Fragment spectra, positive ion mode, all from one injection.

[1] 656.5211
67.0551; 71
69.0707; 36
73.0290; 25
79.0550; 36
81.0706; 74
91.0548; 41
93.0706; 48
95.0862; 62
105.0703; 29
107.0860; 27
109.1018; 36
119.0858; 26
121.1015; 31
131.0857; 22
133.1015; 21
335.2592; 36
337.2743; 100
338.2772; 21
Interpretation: [M+NH4]+ of DG 38:7, C41H66O5 (rule-based lipid annotation). Only the total of carbons and double bonds is known. Retention time: 754 s.
Peaks: 337.2743 C21H37O3+; 335.2592 C21H35O3+; 133.1015 C10H13+; 131.0857 C10H11+; 121.1015 C9H13+; 119.0858 C9H11+; 109.1018 C8H13+; 107.0860 C8H11+; 105.0703 C8H9+; 95.0862 C7H11+; 93.0706 C7H9+; 91.0548 C7H7+; 81.0706 C6H9+; 79.0550 C6H7+; 73.0290 C3H5O2+; 69.0707 C5H9+; 67.0551 C5H7+

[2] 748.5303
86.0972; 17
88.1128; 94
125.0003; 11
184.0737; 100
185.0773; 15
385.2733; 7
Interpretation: Formula only (level 4): ion C43H75NO7P+; adduct uncertain. Retention time: 758 s.
Peaks: 125.0003 C2H6O4P+; 88.1128 C5H14N+; 86.0972 C5H12N+

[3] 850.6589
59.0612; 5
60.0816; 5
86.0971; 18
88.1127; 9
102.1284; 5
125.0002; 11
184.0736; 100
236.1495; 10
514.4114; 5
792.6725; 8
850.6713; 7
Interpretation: [M+H]+ of DGTS 43:8, C53H87NO7 (rule-based lipid annotation). Only the total of carbons and double bonds is known. Retention time: 844 s.
Peaks: 514.4114 C29H56NO6+; 236.1495 C10H22NO5+; 102.1284 C6H16N+; 88.1127 C5H14N+

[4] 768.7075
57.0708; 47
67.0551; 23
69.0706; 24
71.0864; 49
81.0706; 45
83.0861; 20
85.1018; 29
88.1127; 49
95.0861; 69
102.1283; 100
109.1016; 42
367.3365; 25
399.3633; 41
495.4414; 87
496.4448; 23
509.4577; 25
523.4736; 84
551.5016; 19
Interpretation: The ion is C47H94NO6+. Estimated probability 0.96. Retention time: 969 s.
Peaks: 523.4736 C33H63O4+; 509.4577 C32H61O4+; 495.4414 C31H59O4+; 399.3633 C28H47O+; 367.3365 C27H43+; 109.1016 C8H13+; 95.0861 C7H11+; 85.1018 C6H13+; 83.0861 C6H11+; 81.0706 C6H9+; 71.0864 C5H11+; 69.0706 C5H9+; 67.0551 C5H7+; 57.0708 C4H9+

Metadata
Organism or sample type: Homo sapiens
Acquired on: Q-Exactive
Study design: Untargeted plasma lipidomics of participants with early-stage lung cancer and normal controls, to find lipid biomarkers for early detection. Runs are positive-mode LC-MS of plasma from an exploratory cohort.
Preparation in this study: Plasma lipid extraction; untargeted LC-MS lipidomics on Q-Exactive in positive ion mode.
Run details: material: plasma; clinical group: normal control; method: positive mode LC-MS, Q-Exactive
Dataset: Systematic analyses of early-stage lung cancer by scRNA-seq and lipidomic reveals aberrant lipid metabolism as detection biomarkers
